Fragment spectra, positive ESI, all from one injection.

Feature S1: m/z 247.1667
121.1017,4
124.0871,100 <C6H10N3+ (loss of C6H9N3)>
125.0906,2
148.0878,3
163.1478,2
175.8329,2
200.8512,2
247.1701,2
Which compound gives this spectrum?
The ion is C12H19N6+. Estimated probability 0.98. Observed at 513 s.

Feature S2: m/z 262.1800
57.0704,6 <C4H9+>
58.0657,22 <C3H8N+>
123.0446,1
124.0871,1
138.1028,2
144.9826,1
149.0594,2 <C9H9O2+ (loss of C7H15N)>
161.0962,1 <C11H13O+ (loss of C5H11NO)>
164.1072,2 <C10H14NO+ (loss of C6H10O)>
165.0920,1
179.1071,2 <C11H15O2+ (loss of C5H9N)>
181.0034,2
189.0913,7 <C12H13O2+ (loss of C4H11N)>
205.1223,1 <C13H17O2+ (loss of C3H7N)>
206.1174,2 <C12H16NO2+ (loss of C4H8)>
217.1597,1
220.1698,1 <C14H22NO+ (loss of C2H2O)>
221.1531,2 <C14H21O2+ (loss of C2H3N)>
245.1532,4 <C16H21O2+ (loss of NH3)>
262.1803,100 <C16H24NO2+ (precursor)>
What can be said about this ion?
The ion is C16H24NO2+. Estimated probability 1.00. Observed at 708 s.

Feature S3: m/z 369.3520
71.0858,10 <C5H11+>
81.0703,37 <C6H9+>
95.0853,24 <C7H11+>
107.0861,10 <C8H11+>
109.1016,22 <C8H13+>
136.9059,10
149.1328,17 <C11H17+>
189.1637,18 <C14H21+ (loss of C13H24)>
203.1801,16 <C15H23+ (loss of C12H22)>
307.0526,9
369.3521,100 <C27H45+ (precursor)>
Which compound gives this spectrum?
Best ion formula, uncertain: C27H45+. Likely class: Steroids and steroid derivatives. Estimated probability 0.68. Observed at 482 s.
Structure candidates, most likely first: CC(C)=CCCC(C)C1CCC2C3=CCC4CCCCC4(C)C3CCC21C as [M+H]+: 0.30; Cholestan-3-One, CC(C)CCCC(C)C1CCC2C3CCC4CC(=O)CCC4(C)C3CCC12C as [M+H-H2O]+: 0.08; not listed: 0.62

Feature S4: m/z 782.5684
57.0704,3
69.0705,3
71.0859,4
81.0705,6 <C6H9+>
83.0858,3
86.0967,40 <C5H12N+>
95.0857,10 <C7H11+>
97.1013,2
109.1017,3
121.1017,2
146.9821,100 <C2H5NaO4P+>
184.0739,27
557.6055,2
577.5189,8
598.4918,3
599.5007,22 <C37H68NaO4+ (loss of C5H14NO4P)>
723.4940,9 <C39H73NaO8P+ (loss of C3H9N)>
782.5618,7 <C42H82NNaO8P+ (precursor)>
Which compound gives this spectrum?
Lipid PC 34:1 (C42H82NO8P, [M+Na]+); chains and positions are not fixed. Estimated probability 0.93. Observed at 474 s.

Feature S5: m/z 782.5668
86.0966,27 <C5H12N+>
95.0858,3
109.1012,3
125.0001,3
146.9821,28 <C2H5NaO4P+>
184.0736,100
599.4988,3
What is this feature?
The ion is C42H82NNaO8P+. Likely class: Glycerophospholipids. Estimated probability 0.95. Observed at 535 s.

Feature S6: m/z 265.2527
55.0549,22 <C4H7+>
57.0705,19 <C4H9+>
57.9379,4
67.0547,22 <C5H7+ (loss of C13H26O)>
69.0704,57 <C5H9+ (loss of C13H24O)>
71.0860,7 <C5H11+ (loss of C13H22O)>
79.0544,7 <C6H7+ (loss of C12H26O)>
81.0702,47 <C6H9+ (loss of C12H24O)>
83.0859,56 <C6H11+ (loss of C12H22O)>
93.0701,20 <C7H9+ (loss of C11H24O)>
95.0857,59 <C7H11+ (loss of C11H22O)>
96.0894,5
97.1014,44 <C7H13+ (loss of C11H20O)>
107.0858,18 <C8H11+ (loss of C10H22O)>
109.1015,34 <C8H13+ (loss of C10H20O)>
111.0810,4 <C7H11O+ (loss of C11H22)>
111.1171,17 <C8H15+ (loss of C10H18O)>
121.1013,39 <C9H13+ (loss of C9H20O)>
123.1166,15 <C9H15+ (loss of C9H18O)>
135.1171,30 <C10H15+ (loss of C8H18O)>
137.1329,4 <C10H17+ (loss of C8H16O)>
149.1329,19 <C11H17+ (loss of C7H16O)>
151.1487,5 <C11H19+ (loss of C7H14O)>
153.1283,4 <C10H17O+ (loss of C8H16)>
163.1483,12 <C12H19+ (loss of C6H14O)>
165.1639,4 <C12H21+ (loss of C6H12O)>
247.2428,39 <C18H31+ (loss of H2O)>
265.2530,100 <C18H33O+ (precursor)>
Annotation?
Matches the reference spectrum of FA 18:1: C18H34O2, ion [M+H-H2O]+. Class: fatty acid. Observed at 492 s.

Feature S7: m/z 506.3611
57.0705,5 <C4H9+>
71.0731,5
71.0861,7 <C5H11+>
77.0283,4
86.0966,93 <C5H12N+>
107.9323,4
125.0002,36 <C2H6O4P+>
131.8764,5
163.0160,31 <C5H8O4P+>
210.1524,5
264.7318,5
440.6667,5
447.2830,9
506.3616,100 <C26H53NO6P+ (precursor)>
Annotation?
The ion is C26H53NO6P+. Likely class: Glycerophospholipids. Estimated probability 1.00. Observed at 536 s.

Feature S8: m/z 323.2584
54.9750,2
57.9539,3
62.0606,7
64.0336,3
67.0546,3 <C5H7+>
69.0704,5 <C5H9+>
81.0703,7 <C6H9+>
83.0859,5 <C6H11+>
93.0697,3 <C7H9+>
95.0857,15 <C7H11+>
103.8965,3
107.0853,5 <C8H11+>
109.1013,5 <C8H13+>
118.8879,3
121.1016,5 <C9H13+>
135.1169,3 <C10H15+ (loss of C10H20O3)>
149.0133,3
169.8870,3
175.1477,3 <C13H19+ (loss of C7H16O3)>
274.0486,3
305.2488,20 <C20H33O2+ (loss of H2O)>
323.2584,100 <C20H35O3+ (precursor)>
Identity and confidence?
The ion is C20H35O3+. Estimated probability 1.00. Observed at 471 s.
Structure candidates for C20H34O3 [M+H]+, most likely first: CCCCCc1oc(CCCCCCCCC(=O)O)c(C)c1C: 0.17; 9-(5-hexyl-3-methylfuran-2-yl)nonanoic acid, CCCCCCc1cc(C)c(CCCCCCCCC(=O)O)o1: 0.06; CCCc1oc(CCCCCCCCCCC(=O)O)c(C)c1C: 0.05; 7-(5-heptyl-3,4-dimethylfuran-2-yl)heptanoic acid, CCCCCCCc1oc(CCCCCCC(=O)O)c(C)c1C: 0.04; not listed: 0.68

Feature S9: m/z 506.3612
54.9234,6
70.0655,10 <C4H8N+>
72.0809,6 <C4H10N+>
86.0966,100 <C5H12N+>
95.0862,7 <C7H11+>
125.0003,25 <C2H6O4P+>
163.0155,11 <C5H8O4P+>
165.8859,7
350.7897,8
506.3613,82 <C26H53NO6P+ (precursor)>
Which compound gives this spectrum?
The ion is C26H53NO6P+. Likely class: Glycerophospholipids. Estimated probability 1.00. Observed at 713 s.

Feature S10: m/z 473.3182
57.0705,10 <C4H9+>
200.9533,5
249.0680,29 <C13H14O3P+>
305.1302,53 <C17H22O3P+ (loss of C12H24)>
306.1341,3
361.1936,100 <C21H30O3P+ (loss of C8H16)>
362.1975,8
417.2569,31 <C25H38O3P+ (loss of C4H8)>
418.2592,3
473.3208,6 <C29H46O3P+ (precursor)>
What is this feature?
C29H46O3P+; most likely C29H45O3P as [M+H]+. No structure assigned. Likely class: Benzene and substituted derivatives. Estimated probability 0.93. Observed at 537 s.
Structure candidates for C29H45O3P [M+H]+, most likely first: CC(C)(C)c1ccc(OP(C)(=O)Oc2ccc(C(C)(C)C)cc2C(C)(C)C)c(C(C)(C)C)c1: 0.25; bis(2,4-ditert-butylphenyl) methyl phosphite, COP(Oc1ccc(C(C)(C)C)cc1C(C)(C)C)Oc1ccc(C(C)(C)C)cc1C(C)(C)C: 0.14; Cc1cc(C(C)(C)C)c(OP(O)Oc2ccc(C(C)(C)C)cc2C(C)(C)C)c(C(C)(C)C)c1: 0.11; not listed: 0.50

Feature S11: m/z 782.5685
57.0341,3
59.0498,3
67.0546,3
69.0705,5 <C5H9+>
71.0859,5 <C5H11+>
86.0967,35 <C5H12N+>
95.0860,8 <C7H11+>
109.1014,4
125.9744,3
146.9820,76 <C2H5NaO4P+>
184.0739,100
235.7653,3
267.7715,3
577.5242,6
599.4993,19 <C37H68NaO4+ (loss of C5H14NO4P)>
599.5905,3
723.4954,4
What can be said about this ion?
The ion is C42H82NNaO8P+. Likely class: Glycerophospholipids. Estimated probability 0.95. Observed at 504 s.

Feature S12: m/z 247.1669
56.0410,2
59.9538,2
81.0701,4 <C6H9+ (loss of C6H10N6)>
93.0702,3
95.0854,3
121.1015,6
124.0871,100 <C6H10N3+ (loss of C6H9N3)>
135.1172,6
175.8777,3
177.1628,3
247.1692,4 <C12H19N6+ (precursor)>
Which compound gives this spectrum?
The ion is C12H19N6+. Estimated probability 0.98. Observed at 483 s.

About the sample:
Sample origin: Mus musculus
Acquired on: Q Exactive
Study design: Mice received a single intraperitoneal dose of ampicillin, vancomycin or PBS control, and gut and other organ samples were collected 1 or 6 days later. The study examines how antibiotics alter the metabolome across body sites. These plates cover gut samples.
Extract: methanol-water (1:1)
Method: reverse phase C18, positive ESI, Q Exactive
Study: ABX 3D Mouse Plates 1-16
MassIVE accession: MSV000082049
